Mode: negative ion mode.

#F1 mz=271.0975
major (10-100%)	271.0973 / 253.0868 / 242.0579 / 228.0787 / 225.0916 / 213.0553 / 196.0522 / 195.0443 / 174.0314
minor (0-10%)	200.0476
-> Composition C16H15O4-; not identified further. CE 27.5.
Assigned peaks: 196.0522: C13H8O2-•; 213.0553: C13H9O3-; 225.0916: C15H13O2-; 228.0787: C14H12O3-•; 242.0579: C14H10O4-•; 253.0868: C16H13O3-; 271.0973: C16H15O4- (precursor)

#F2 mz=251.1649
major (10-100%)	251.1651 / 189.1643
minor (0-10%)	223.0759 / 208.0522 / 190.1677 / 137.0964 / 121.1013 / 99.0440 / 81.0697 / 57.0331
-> Composition C15H23O3-; not identified further. Likely class: Prenol lipids. CE 27.5.
Assigned peaks: 137.0964: C9H13O-; 189.1643: C14H21-; 251.1651: C15H23O3- (precursor)

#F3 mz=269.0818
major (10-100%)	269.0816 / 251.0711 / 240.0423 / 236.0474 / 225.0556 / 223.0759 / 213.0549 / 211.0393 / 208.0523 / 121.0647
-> Composition C16H13O4-; not identified further. CE 27.5.
Assigned peaks: 208.0523: C14H8O2-•; 223.0759: C15H11O2-; 225.0556: C14H9O3-; 236.0474: C15H8O3-•; 240.0423: C14H8O4-•; 251.0711: C16H11O3-; 269.0816: C16H13O4- (precursor)

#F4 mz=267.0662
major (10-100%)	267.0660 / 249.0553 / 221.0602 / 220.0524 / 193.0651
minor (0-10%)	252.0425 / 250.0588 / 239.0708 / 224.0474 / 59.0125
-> Composition C16H11O4-; not identified further. CE 27.5.
Assigned peaks: 220.0524: C15H8O2-•; 221.0602: C15H9O2-; 239.0708: C15H11O3-; 249.0553: C16H9O3-; 267.0660: C16H11O4- (precursor)

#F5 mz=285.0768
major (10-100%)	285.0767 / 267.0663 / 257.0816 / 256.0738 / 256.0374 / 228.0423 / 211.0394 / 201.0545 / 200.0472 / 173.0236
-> Composition C16H13O5-; not identified further. CE 27.5.
Assigned peaks: 200.0472: C12H8O3-•; 211.0394: C13H7O3-; 228.0423: C13H8O4-•; 256.0374: C14H8O5-•; 256.0738: C15H12O4-•; 257.0816: C15H13O4-; 267.0663: C16H11O4-; 285.0767: C16H13O5- (precursor)

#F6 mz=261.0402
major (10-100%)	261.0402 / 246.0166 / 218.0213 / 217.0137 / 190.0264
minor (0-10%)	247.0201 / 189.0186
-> Ion C13H9O6-, likely [M-H]- of C13H10O6; structure open. CE 27.5.
Structure candidates for C13H10O6 [M-H]-, most likely first: COc1c(O)c(O)cc2c1oc1cc(C)oc(=O)c12 16%; not listed 84%
Assigned peaks: 190.0264: C10H6O4-•; 218.0213: C11H6O5-•; 261.0402: C13H9O6- (precursor)

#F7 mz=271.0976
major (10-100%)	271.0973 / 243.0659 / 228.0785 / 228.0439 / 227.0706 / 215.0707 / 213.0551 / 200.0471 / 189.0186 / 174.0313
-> Composition C16H15O4-; not identified further. CE 27.5.
Assigned peaks: 213.0551: C13H9O3-; 215.0707: C13H11O3-; 227.0706: C14H11O3-; 228.0439: C13H8O4-•; 228.0785: C14H12O3-•; 243.0659: C14H11O4-; 271.0973: C16H15O4- (precursor)

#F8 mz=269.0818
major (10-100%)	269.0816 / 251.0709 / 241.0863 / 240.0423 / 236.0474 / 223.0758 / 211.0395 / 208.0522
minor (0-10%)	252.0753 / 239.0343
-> Composition C16H13O4-; not identified further. CE 27.5.
Assigned peaks: 211.0395: C13H7O3-; 223.0758: C15H11O2-; 236.0474: C15H8O3-•; 240.0423: C14H8O4-•; 241.0863: C15H13O3-; 251.0709: C16H11O3-; 269.0816: C16H13O4- (precursor)

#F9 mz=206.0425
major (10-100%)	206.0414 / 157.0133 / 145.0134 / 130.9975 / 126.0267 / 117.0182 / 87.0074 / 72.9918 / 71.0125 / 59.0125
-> Unassigned. CE 27.5.

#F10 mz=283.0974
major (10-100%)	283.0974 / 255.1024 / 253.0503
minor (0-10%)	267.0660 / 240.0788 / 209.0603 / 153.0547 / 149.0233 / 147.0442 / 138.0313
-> Ion C17H15O4-, likely [M-H]- of C17H16O4; structure open. CE 27.5.
Assigned peaks: 209.0603: C14H9O2-; 240.0788: C15H12O3-•; 253.0503: C15H9O4-; 255.1024: C16H15O3-; 267.0660: C16H11O4-; 283.0974: C17H15O4- (precursor)

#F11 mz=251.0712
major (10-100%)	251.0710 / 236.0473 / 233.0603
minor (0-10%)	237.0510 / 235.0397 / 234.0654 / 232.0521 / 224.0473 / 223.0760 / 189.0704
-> Ion C16H11O3-, likely [M-H]- of C16H12O3; structure open. CE 27.5.
Structure candidates for C16H12O3 [M-H]-, most likely first: 2-ethyl-2H-anthracene-1,9,10-trione, CCC1C=CC2=C(C(=O)c3ccccc3C2=O)C1=O 6%; O=C1C2=C(C(=O)c3c(O)cccc31)C1C=CC2CC1 3%; CC12C=CC(C)(O1)c1cc3c(cc12)C(=O)C=CC3=O 3%; not listed 88%
Assigned peaks: 189.0704: C15H9-; 223.0760: C15H11O2-; 233.0603: C16H9O2-; 236.0473: C15H8O3-•; 251.0710: C16H11O3- (precursor)

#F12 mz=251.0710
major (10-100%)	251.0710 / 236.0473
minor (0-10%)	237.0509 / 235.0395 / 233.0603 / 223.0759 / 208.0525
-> Ion C16H11O3-, likely [M-H]- of C16H12O3; structure open. CE 27.5.
Structure candidates for C16H12O3 [M-H]-, most likely first: 2-ethyl-2H-anthracene-1,9,10-trione, CCC1C=CC2=C(C(=O)c3ccccc3C2=O)C1=O 6%; O=C1C2=C(C(=O)c3c(O)cccc31)C1C=CC2CC1 3%; CC12C=CC(C)(O1)c1cc3c(cc12)C(=O)C=CC3=O 3%; not listed 88%
Assigned peaks: 223.0759: C15H11O2-; 233.0603: C16H9O2-; 236.0473: C15H8O3-•; 251.0710: C16H11O3- (precursor)

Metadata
Species named by the depositors: Carya illinoinensis
MS platform: Q Exactive
Dataset: Reference metabolome of Carya illinoinensis, several tissues, redundant spectra removed
